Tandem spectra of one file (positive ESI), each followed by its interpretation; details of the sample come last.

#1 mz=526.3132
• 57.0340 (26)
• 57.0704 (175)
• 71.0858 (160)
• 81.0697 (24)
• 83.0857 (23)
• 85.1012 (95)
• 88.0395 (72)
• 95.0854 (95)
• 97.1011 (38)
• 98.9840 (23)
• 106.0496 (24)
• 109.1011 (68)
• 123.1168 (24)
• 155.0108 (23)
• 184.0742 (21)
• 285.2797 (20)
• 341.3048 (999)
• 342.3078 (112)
Composition C24H49NO9P+; not identified further. Observed at 6.6 min.
Peak assignments: 341.3048 C21H41O3+ (loss of C3H8NO6P); 109.1011 C8H13+; 95.0854 C7H11+; 88.0395 C3H6NO2+; 85.1012 C6H13+; 71.0858 C5H11+; 57.0704 C4H9+

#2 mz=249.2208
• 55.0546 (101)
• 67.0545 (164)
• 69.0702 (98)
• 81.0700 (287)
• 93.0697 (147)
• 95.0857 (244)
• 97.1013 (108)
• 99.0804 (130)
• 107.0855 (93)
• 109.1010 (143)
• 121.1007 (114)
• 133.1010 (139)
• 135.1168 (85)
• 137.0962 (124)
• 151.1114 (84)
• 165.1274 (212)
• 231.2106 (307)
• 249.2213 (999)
Composition C17H29O+; not identified further. Observed at 6.5 min.
Peak assignments: 249.2213 precursor; 231.2106 C17H27+ (loss of H2O); 165.1274 C11H17O+ (loss of C6H12); 151.1114 C10H15O+ (loss of C7H14); 137.0962 C9H13O+ (loss of C8H16); 135.1168 C10H15+ (loss of C7H14O); 133.1010 C10H13+ (loss of C7H16O); 121.1007 C9H13+ (loss of C8H16O); 109.1010 C8H13+ (loss of C9H16O); 107.0855 C8H11+ (loss of C9H18O); 99.0804 C6H11O+ (loss of C11H18); 97.1013 C7H13+ (loss of C10H16O); 95.0857 C7H11+ (loss of C10H18O); 93.0697 C7H9+ (loss of C10H20O); 81.0700 C6H9+ (loss of C11H20O); 69.0702 C5H9+ (loss of C12H20O); 67.0545 C5H7+ (loss of C12H22O); 55.0546 C4H7+ (loss of C13H22O)

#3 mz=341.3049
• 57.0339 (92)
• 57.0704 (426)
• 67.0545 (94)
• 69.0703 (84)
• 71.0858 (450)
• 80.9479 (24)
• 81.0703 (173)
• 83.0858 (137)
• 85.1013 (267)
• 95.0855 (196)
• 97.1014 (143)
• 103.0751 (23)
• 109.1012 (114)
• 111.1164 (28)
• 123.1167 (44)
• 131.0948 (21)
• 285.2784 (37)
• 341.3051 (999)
Composition C21H41O3+; not identified further. Possibly formed in the source. Observed at 6.6 min.
Peak assignments: 341.3051 precursor; 285.2784 C18H37O2+ (loss of C3H4O); 123.1167 C9H15+; 111.1164 C8H15+; 109.1012 C8H13+; 103.0751 C5H11O2+; 97.1014 C7H13+; 95.0855 C7H11+; 85.1013 C6H13+; 83.0858 C6H11+; 81.0703 C6H9+; 71.0858 C5H11+; 69.0703 C5H9+; 67.0545 C5H7+; 57.0704 C4H9+; 57.0339 C3H5O+

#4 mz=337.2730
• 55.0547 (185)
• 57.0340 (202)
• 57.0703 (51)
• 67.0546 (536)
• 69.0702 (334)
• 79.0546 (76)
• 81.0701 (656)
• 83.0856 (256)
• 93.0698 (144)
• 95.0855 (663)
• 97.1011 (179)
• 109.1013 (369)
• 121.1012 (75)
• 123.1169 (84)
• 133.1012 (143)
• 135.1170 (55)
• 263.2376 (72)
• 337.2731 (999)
Composition C21H37O3+; not identified further. Observed at 6.8 min.
Peak assignments: 337.2731 precursor; 263.2376 C18H31O+ (loss of C3H6O2); 135.1170 C10H15+; 133.1012 C10H13+; 123.1169 C9H15+; 121.1012 C9H13+; 109.1013 C8H13+; 97.1011 C7H13+; 95.0855 C7H11+; 93.0698 C7H9+; 83.0856 C6H11+; 81.0701 C6H9+; 79.0546 C6H7+; 69.0702 C5H9+; 67.0546 C5H7+; 57.0703 C4H9+; 57.0340 C3H5O+; 55.0547 C4H7+

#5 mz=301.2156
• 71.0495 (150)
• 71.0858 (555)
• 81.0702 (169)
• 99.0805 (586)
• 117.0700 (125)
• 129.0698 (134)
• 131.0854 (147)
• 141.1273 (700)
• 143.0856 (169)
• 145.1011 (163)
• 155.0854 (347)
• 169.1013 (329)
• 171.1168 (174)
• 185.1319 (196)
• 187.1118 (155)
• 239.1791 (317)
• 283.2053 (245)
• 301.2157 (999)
Composition C20H29O2+; not identified further. Observed at 6.7 min.
Peak assignments: 301.2157 precursor; 283.2053 C20H27O+ (loss of H2O); 239.1791 C18H23+ (loss of C2H6O2); 187.1118 C13H15O+ (loss of C7H14O); 185.1319 C14H17+ (loss of C6H12O2); 171.1168 C13H15+ (loss of C7H14O2); 169.1013 C13H13+ (loss of C7H16O2); 155.0854 C12H11+ (loss of C8H18O2); 145.1011 C11H13+ (loss of C9H16O2); 143.0856 C11H11+ (loss of C9H18O2); 141.1273 C9H17O+ (loss of C11H12O); 131.0854 C10H11+ (loss of C10H18O2); 129.0698 C10H9+ (loss of C10H20O2); 117.0700 C9H9+ (loss of C11H20O2); 99.0805 C6H11O+; 81.0702 C6H9+; 71.0858 C5H11+; 71.0495 C4H7O+

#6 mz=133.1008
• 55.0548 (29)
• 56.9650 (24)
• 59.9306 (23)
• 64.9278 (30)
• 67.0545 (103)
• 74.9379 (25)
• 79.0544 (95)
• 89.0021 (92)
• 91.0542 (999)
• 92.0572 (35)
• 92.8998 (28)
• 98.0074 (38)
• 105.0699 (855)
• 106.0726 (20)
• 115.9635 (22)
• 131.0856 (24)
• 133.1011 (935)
Composition C10H13+; not identified further. Observed at 6.6 min.
Peak assignments: 133.1011 precursor; 105.0699 C8H9+ (loss of C2H4); 91.0542 C7H7+ (loss of C3H6); 79.0544 C6H7+ (loss of C4H6); 67.0545 C5H7+ (loss of C5H6)

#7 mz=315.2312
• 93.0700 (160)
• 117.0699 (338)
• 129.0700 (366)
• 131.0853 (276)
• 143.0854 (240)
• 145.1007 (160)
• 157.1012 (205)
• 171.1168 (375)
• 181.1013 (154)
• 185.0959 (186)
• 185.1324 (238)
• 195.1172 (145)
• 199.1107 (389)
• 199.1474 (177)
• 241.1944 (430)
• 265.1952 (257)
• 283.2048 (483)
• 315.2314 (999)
Composition C21H31O2+; not identified further. Observed at 6.7 min.
Peak assignments: 315.2314 precursor; 283.2048 C20H27O+ (loss of CH4O); 265.1952 C20H25+ (loss of CH6O2); 241.1944 C18H25+ (loss of C3H6O2); 199.1474 C15H19+ (loss of C6H12O2); 199.1107 C14H15O+ (loss of C7H16O); 185.1324 C14H17+ (loss of C7H14O2); 185.0959 C13H13O+ (loss of C8H18O); 171.1168 C13H15+ (loss of C8H16O2); 157.1012 C12H13+ (loss of C9H18O2); 145.1007 C11H13+ (loss of C10H18O2); 143.0854 C11H11+ (loss of C10H20O2); 131.0853 C10H11+ (loss of C11H20O2); 129.0700 C10H9+ (loss of C11H22O2); 117.0699 C9H9+ (loss of C12H22O2); 93.0700 C7H9+

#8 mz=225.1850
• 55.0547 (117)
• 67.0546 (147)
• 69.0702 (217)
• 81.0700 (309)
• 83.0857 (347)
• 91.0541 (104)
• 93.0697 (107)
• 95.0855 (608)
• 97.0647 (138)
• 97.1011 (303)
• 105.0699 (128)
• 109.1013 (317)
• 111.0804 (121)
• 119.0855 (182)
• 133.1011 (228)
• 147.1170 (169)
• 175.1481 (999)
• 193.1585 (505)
Composition C14H25O2+; not identified further. Likely class: Fatty Acyls. Observed at 6.5 min.
Peak assignments: 193.1585 C13H21O+ (loss of CH4O); 175.1481 C13H19+ (loss of CH6O2); 147.1170 C11H15+ (loss of C3H10O2); 119.0855 C9H11+ (loss of C5H14O2); 111.0804 C7H11O+ (loss of C7H14O); 109.1013 C8H13+ (loss of C6H12O2); 105.0699 C8H9+ (loss of C6H16O2); 97.1011 C7H13+ (loss of C7H12O2); 97.0647 C6H9O+ (loss of C8H16O); 95.0855 C7H11+ (loss of C7H14O2); 93.0697 C7H9+ (loss of C7H16O2); 91.0541 C7H7+ (loss of C7H18O2); 83.0857 C6H11+ (loss of C8H14O2); 81.0700 C6H9+ (loss of C8H16O2); 69.0702 C5H9+ (loss of C9H16O2); 67.0546 C5H7+ (loss of C9H18O2); 55.0547 C4H7+ (loss of C10H18O2)

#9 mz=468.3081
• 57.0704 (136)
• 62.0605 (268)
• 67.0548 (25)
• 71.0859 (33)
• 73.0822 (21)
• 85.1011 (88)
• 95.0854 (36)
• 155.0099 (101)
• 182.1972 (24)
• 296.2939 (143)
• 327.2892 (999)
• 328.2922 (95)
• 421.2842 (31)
lysophosphatidylethanolamine; LPE 17:0; C22H46NO7P; [M+H]+. Observed at 6.5 min.
Peak assignments: 327.2892 C20H39O3+ (loss of C2H8NO4P); 296.2939 C19H38NO+ (loss of C3H9O6P); 155.0099 C3H8O5P+; 85.1011 C6H13+; 62.0605 C2H8NO+; 57.0704 C4H9+

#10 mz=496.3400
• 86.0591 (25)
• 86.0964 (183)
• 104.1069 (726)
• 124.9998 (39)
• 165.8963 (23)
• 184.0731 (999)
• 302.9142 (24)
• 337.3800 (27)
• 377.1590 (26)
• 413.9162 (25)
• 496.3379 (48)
LPC 16:0, C24H50NO7P, [M+H]+; lysophosphatidylcholine by its class-specific fragments. Branching and the place of the chain on the backbone are not determined. Observed at 6.6 min.
Peak assignments: 496.3379 precursor; 184.0731 C5H15NO4P+; 104.1069 C5H14NO+; 86.0964 C5H12N+

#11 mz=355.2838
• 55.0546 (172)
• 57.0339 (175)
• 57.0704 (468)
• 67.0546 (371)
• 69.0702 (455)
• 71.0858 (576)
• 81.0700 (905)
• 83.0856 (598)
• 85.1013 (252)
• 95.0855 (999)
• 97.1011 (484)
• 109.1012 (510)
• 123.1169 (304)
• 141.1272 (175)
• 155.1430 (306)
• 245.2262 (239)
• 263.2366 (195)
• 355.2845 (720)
Composition C21H39O4+; not identified further. Observed at 6.7 min.
Peak assignments: 355.2845 precursor; 263.2366 C18H31O+ (loss of C3H8O3); 245.2262 C18H29+ (loss of C3H10O4); 155.1430 C10H19O+; 141.1272 C9H17O+; 123.1169 C9H15+; 109.1012 C8H13+; 97.1011 C7H13+; 95.0855 C7H11+; 85.1013 C6H13+; 83.0856 C6H11+; 81.0700 C6H9+; 71.0858 C5H11+; 69.0702 C5H9+; 67.0546 C5H7+; 57.0704 C4H9+; 57.0339 C3H5O+; 55.0546 C4H7+

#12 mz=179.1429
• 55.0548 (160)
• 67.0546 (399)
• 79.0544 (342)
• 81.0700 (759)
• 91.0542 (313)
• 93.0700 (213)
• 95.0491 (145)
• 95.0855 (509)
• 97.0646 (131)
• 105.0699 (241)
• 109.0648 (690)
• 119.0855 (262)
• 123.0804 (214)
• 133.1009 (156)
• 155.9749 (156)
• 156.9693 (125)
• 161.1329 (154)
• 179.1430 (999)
Composition C12H19O+; not identified further. Observed at 6.5 min.
Peak assignments: 179.1430 precursor; 161.1329 C12H17+ (loss of H2O); 133.1009 C10H13+ (loss of C2H6O); 123.0804 C8H11O+ (loss of C4H8); 119.0855 C9H11+ (loss of C3H8O); 109.0648 C7H9O+ (loss of C5H10); 105.0699 C8H9+ (loss of C4H10O); 97.0646 C6H9O+ (loss of C6H10); 95.0855 C7H11+ (loss of C5H8O); 95.0491 C6H7O+ (loss of C6H12); 93.0700 C7H9+ (loss of C5H10O); 91.0542 C7H7+ (loss of C5H12O); 81.0700 C6H9+ (loss of C6H10O); 79.0544 C6H7+ (loss of C6H12O); 67.0546 C5H7+ (loss of C7H12O); 55.0548 C4H7+ (loss of C8H12O)

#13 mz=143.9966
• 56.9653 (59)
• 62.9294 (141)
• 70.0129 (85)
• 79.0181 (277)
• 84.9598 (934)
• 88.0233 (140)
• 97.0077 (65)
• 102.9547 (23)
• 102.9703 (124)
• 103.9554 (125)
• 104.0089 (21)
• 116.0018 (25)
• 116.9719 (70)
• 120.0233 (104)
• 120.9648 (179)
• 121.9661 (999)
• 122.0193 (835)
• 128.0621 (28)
Unassigned. Observed at 6.6 min.

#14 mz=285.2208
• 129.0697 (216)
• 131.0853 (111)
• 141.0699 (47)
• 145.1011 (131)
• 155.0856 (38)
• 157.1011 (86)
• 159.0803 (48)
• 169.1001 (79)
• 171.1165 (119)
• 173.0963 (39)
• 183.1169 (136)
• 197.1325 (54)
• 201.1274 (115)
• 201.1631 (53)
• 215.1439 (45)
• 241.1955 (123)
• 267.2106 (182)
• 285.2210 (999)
Composition C20H29O+; not identified further. Observed at 6.6 min.
Peak assignments: 285.2210 precursor; 267.2106 C20H27+ (loss of H2O); 241.1955 C18H25+ (loss of C2H4O); 215.1439 C15H19O+ (loss of C5H10); 201.1631 C15H21+ (loss of C5H8O); 201.1274 C14H17O+ (loss of C6H12); 197.1325 C15H17+ (loss of C5H12O); 183.1169 C14H15+ (loss of C6H14O); 173.0963 C12H13O+ (loss of C8H16); 171.1165 C13H15+ (loss of C7H14O); 159.0803 C11H11O+ (loss of C9H18); 157.1011 C12H13+ (loss of C8H16O); 155.0856 C12H11+ (loss of C8H18O); 145.1011 C11H13+ (loss of C9H16O); 141.0699 C11H9+ (loss of C9H20O); 131.0853 C10H11+ (loss of C10H18O); 129.0697 C10H9+ (loss of C10H20O)

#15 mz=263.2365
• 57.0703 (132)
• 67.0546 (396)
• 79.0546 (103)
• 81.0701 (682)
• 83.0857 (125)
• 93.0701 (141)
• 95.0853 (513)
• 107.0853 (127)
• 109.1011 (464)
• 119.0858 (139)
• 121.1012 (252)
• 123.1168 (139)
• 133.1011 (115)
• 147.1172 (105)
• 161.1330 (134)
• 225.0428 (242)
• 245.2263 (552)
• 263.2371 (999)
Composition C18H31O+; not identified further. Likely class: Fatty Acyls. Observed at 6.8 min.
Peak assignments: 263.2371 precursor; 245.2263 C18H29+ (loss of H2O); 161.1330 C12H17+ (loss of C6H14O); 147.1172 C11H15+ (loss of C7H16O); 133.1011 C10H13+ (loss of C8H18O); 123.1168 C9H15+ (loss of C9H16O); 121.1012 C9H13+ (loss of C9H18O); 119.0858 C9H11+ (loss of C9H20O); 109.1011 C8H13+ (loss of C10H18O); 107.0853 C8H11+ (loss of C10H20O); 95.0853 C7H11+ (loss of C11H20O); 93.0701 C7H9+ (loss of C11H22O); 83.0857 C6H11+ (loss of C12H20O); 81.0701 C6H9+ (loss of C12H22O); 79.0546 C6H7+ (loss of C12H24O); 67.0546 C5H7+ (loss of C13H24O); 57.0703 C4H9+

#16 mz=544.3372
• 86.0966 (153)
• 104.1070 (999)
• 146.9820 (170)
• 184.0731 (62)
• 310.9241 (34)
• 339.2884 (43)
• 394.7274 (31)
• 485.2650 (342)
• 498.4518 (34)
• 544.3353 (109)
C26H52NO7P, seen as [M+Na]+: LPC 18:1. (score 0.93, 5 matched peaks). Observed at 6.5 min.
Peak assignments: 544.3353 precursor; 485.2650 C23H43NaO7P+ (loss of C3H9N); 339.2884 C21H39O3+; 146.9820 C2H5NaO4P+; 104.1070 C5H14NO+; 86.0966 C5H12N+

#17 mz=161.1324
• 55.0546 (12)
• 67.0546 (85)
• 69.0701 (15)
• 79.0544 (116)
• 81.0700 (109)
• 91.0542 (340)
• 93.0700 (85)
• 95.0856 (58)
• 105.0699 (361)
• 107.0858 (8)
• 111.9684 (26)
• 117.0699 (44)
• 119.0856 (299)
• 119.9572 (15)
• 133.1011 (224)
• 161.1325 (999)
Composition C12H17+; not identified further. Observed at 6.5 min.
Peak assignments: 161.1325 precursor; 133.1011 C10H13+ (loss of C2H4); 119.0856 C9H11+ (loss of C3H6); 117.0699 C9H9+ (loss of C3H8); 105.0699 C8H9+ (loss of C4H8); 95.0856 C7H11+ (loss of C5H6); 93.0700 C7H9+ (loss of C5H8); 91.0542 C7H7+ (loss of C5H10); 81.0700 C6H9+ (loss of C6H8); 79.0544 C6H7+ (loss of C6H10); 69.0701 C5H9+ (loss of C7H8); 67.0546 C5H7+ (loss of C7H10)

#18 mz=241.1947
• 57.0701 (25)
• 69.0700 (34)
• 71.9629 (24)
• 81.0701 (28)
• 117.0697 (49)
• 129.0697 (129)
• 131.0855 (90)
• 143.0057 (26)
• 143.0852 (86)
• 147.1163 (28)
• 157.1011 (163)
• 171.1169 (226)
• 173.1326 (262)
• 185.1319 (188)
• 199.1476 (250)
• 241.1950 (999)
Composition C18H25+; not identified further. Observed at 6.4 min.
Peak assignments: 241.1950 precursor; 199.1476 C15H19+ (loss of C3H6); 185.1319 C14H17+ (loss of C4H8); 173.1326 C13H17+ (loss of C5H8); 171.1169 C13H15+ (loss of C5H10); 157.1011 C12H13+ (loss of C6H12); 147.1163 C11H15+ (loss of C7H10); 143.0852 C11H11+ (loss of C7H14); 131.0855 C10H11+ (loss of C8H14); 129.0697 C10H9+ (loss of C8H16); 117.0697 C9H9+ (loss of C9H16); 81.0701 C6H9+ (loss of C12H16); 69.0700 C5H9+ (loss of C13H16); 57.0701 C4H9+ (loss of C14H16)

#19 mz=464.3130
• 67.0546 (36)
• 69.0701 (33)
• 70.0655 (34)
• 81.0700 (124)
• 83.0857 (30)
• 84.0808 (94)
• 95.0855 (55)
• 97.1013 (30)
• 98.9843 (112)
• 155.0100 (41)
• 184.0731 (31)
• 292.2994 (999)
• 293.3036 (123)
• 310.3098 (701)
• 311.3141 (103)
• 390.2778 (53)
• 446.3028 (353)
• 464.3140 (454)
Ion C23H47NO6P+, likely [M+H]+ of C23H46NO6P; structure open. Observed at 6.5 min.
Candidates for C23H46NO6P [M+H]+, with the chance of each: CCCCCC=CCC=CCCCCCCCCNCCOP(=O)(O)OCC(O)CO (in silico) 0.13; other 0.87
Peak assignments: 464.3140 precursor; 446.3028 C23H45NO5P+ (loss of H2O); 390.2778 C20H41NO4P+ (loss of C3H6O2); 310.3098 C20H40NO+ (loss of C3H7O5P); 292.2994 C20H38N+ (loss of C3H9O6P); 155.0100 C3H8O5P+; 98.9843 H4O4P+; 95.0855 C7H11+; 84.0808 C5H10N+; 81.0700 C6H9+

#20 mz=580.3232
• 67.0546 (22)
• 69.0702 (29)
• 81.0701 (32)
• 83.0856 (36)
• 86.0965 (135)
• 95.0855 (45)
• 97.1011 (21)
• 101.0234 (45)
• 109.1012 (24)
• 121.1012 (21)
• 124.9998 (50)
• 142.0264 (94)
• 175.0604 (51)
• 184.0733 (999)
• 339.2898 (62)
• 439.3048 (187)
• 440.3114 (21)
Composition C27H51NO10P+; not identified further. Observed at 6.5 min.
Peak assignments: 439.3048 C25H43O6+ (loss of C2H8NO4P); 339.2898 C21H39O3+; 184.0733 C5H15NO4P+; 175.0604 C7H11O5+; 142.0264 C2H9NO4P+; 124.9998 C2H6O4P+; 101.0234 C4H5O3+; 95.0855 C7H11+; 86.0965 C5H12N+

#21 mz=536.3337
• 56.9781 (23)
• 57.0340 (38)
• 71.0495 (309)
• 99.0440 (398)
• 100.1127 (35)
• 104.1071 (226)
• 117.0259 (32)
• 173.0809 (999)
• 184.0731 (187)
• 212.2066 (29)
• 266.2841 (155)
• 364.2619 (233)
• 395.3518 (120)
Composition C26H51NO8P+; not identified further. Observed at 6.7 min.
Peak assignments: 395.3518 C25H47O3+ (loss of CH4NO5P); 364.2619 C18H39NO4P+ (loss of C8H12O4); 266.2841 C18H36N+; 184.0731 C5H15NO4P+; 173.0809 C8H13O4+; 104.1071 C5H14NO+; 99.0440 C5H7O2+; 71.0495 C4H7O+

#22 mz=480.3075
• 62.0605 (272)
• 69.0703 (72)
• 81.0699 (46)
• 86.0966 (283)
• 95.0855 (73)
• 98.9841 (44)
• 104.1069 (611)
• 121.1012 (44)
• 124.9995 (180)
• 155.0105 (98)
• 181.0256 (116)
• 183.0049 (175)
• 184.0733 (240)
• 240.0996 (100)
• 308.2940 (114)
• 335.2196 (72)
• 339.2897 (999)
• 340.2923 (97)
Composition C23H47NO7P+; not identified further. Likely class: Glycerophospholipids. Observed at 6.4 min.
Peak assignments: 339.2897 C21H39O3+ (loss of C2H8NO4P); 308.2940 C20H38NO+ (loss of C3H9O6P); 240.0996 C8H19NO5P+; 184.0733 C5H15NO4P+; 183.0049 C4H8O6P+; 181.0256 C5H10O5P+; 155.0105 C3H8O5P+; 124.9995 C2H6O4P+; 121.1012 C9H13+; 104.1069 C5H14NO+; 98.9841 H4O4P+; 95.0855 C7H11+; 86.0966 C5H12N+; 81.0699 C6H9+; 69.0703 C5H9+; 62.0605 C2H8NO+

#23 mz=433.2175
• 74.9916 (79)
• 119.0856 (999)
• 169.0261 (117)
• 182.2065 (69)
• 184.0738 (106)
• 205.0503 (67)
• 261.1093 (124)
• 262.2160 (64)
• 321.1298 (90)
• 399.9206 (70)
Not annotated. Observed at 6.6 min.

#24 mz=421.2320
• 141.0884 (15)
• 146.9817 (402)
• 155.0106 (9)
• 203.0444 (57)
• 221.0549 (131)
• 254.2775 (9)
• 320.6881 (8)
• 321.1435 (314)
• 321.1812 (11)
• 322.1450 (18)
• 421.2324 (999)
Ion C18H39NaO7P+, likely [M+Na]+ of C18H39O7P; structure open. Observed at 6.6 min.
Candidates for C18H39O7P [M+Na]+, with the chance of each: Tri(butoxyethyl)phosphate, CCCCOCCOP(=O)(OCCOCCCC)OCCOCCCC 0.17; other 0.83
Peak assignments: 421.2324 precursor; 321.1435 C12H27NaO6P+ (loss of C6H12O); 221.0549 C6H15NaO5P+; 203.0444 C6H13NaO4P+; 146.9817 C2H5NaO4P+

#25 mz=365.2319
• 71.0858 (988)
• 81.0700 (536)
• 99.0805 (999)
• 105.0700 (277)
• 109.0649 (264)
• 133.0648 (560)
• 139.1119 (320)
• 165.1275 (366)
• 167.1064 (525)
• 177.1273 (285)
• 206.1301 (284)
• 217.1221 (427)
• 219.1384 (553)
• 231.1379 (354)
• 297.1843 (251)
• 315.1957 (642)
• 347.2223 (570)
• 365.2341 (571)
Composition C21H33O5+; not identified further. Observed at 6.4 min.
Peak assignments: 365.2341 precursor; 347.2223 C21H31O4+ (loss of H2O); 315.1957 C20H27O3+ (loss of CH6O2); 297.1843 C20H25O2+ (loss of CH8O3); 231.1379 C15H19O2+ (loss of C6H14O3); 219.1384 C14H19O2+ (loss of C7H14O3); 217.1221 C14H17O2+ (loss of C7H16O3); 206.1301 C13H18O2+•; 177.1273 C12H17O+ (loss of C9H16O4); 167.1064 C10H15O2+ (loss of C11H18O3); 165.1275 C11H17O+; 139.1119 C9H15O+; 133.0648 C9H9O+; 109.0649 C7H9O+; 105.0700 C8H9+; 99.0805 C6H11O+; 81.0700 C6H9+; 71.0858 C5H11+

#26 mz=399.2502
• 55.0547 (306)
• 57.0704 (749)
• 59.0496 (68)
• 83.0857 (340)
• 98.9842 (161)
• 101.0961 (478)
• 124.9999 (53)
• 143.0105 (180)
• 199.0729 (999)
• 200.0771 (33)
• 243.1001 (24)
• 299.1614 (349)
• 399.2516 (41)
Tri(butoxyethyl)phosphate, CCCCOCCOP(=O)(OCCOCCCC)OCCOCCCC; C18H39O7P, [M+H]+. No standard was run. Observed at 6.6 min.
Candidates for C18H39O7P [M+H]+, with the chance of each: Tri(butoxyethyl)phosphate, CCCCOCCOP(=O)(OCCOCCCC)OCCOCCCC 0.97; other 0.03
Peak assignments: 399.2516 precursor; 299.1614 C12H28O6P+ (piece *OP(=O)(OCCOCCCC)OCCOCCCC); 199.0729 C6H16O5P+; 143.0105 C2H8O5P+; 124.9999 C2H6O4P+; 101.0961 C6H13O+ (piece *CCOCCCC); 98.9842 H4O4P+; 83.0857 C6H11+; 59.0496 C3H7O+; 57.0704 C4H9+ (piece *CCCC); 55.0547 C4H7+

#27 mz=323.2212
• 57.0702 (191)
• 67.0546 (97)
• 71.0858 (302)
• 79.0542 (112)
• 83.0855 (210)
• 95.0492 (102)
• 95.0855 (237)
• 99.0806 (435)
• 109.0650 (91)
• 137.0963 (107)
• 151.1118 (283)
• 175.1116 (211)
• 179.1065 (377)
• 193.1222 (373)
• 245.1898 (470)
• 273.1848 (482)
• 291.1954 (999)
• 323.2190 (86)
Composition C19H31O4+; not identified further. Observed at 6.7 min.
Peak assignments: 323.2190 precursor; 291.1954 C18H27O3+ (loss of CH4O); 273.1848 C18H25O2+ (loss of CH6O2); 245.1898 C17H25O+ (loss of C2H6O3); 193.1222 C12H17O2+ (loss of C7H14O2); 179.1065 C11H15O2+ (loss of C8H16O2); 175.1116 C12H15O+ (loss of C7H16O3); 151.1118 C10H15O+ (loss of C9H16O3); 137.0963 C9H13O+ (loss of C10H18O3); 109.0650 C7H9O+; 99.0806 C6H11O+; 95.0855 C7H11+; 95.0492 C6H7O+; 83.0855 C6H11+; 79.0542 C6H7+; 71.0858 C5H11+; 67.0546 C5H7+; 57.0702 C4H9+

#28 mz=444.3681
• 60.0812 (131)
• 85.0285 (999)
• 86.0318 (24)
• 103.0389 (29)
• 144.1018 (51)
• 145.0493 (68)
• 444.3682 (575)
acylcarnitine; CAR 18:0;O; C25H49NO5; [M+H]+. Observed at 6.7 min.
Peak assignments: 444.3682 precursor; 145.0493 C6H9O4+; 144.1018 C7H14NO2+; 85.0285 C4H5O2+; 60.0812 C3H10N+

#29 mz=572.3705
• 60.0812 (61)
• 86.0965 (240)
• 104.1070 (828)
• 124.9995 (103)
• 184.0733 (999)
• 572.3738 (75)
lysophosphatidylcholine; LPC 22:4; C30H54NO7P; [M+H]+. Observed at 6.5 min.
Peak assignments: 572.3738 precursor; 184.0733 C5H15NO4P+; 124.9995 C2H6O4P+; 104.1070 C5H14NO+; 86.0965 C5H12N+; 60.0812 C3H10N+

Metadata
Organism or sample type: Mus musculus
Acquired on: Q Exactive
Study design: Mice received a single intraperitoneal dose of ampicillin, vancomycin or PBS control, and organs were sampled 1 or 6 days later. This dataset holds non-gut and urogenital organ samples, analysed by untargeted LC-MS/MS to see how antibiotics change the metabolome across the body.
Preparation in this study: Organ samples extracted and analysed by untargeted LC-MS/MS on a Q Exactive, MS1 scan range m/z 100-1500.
Material: trachea
Sex: female
Title: ABX 3D Mouse Plates 22-28
Accession: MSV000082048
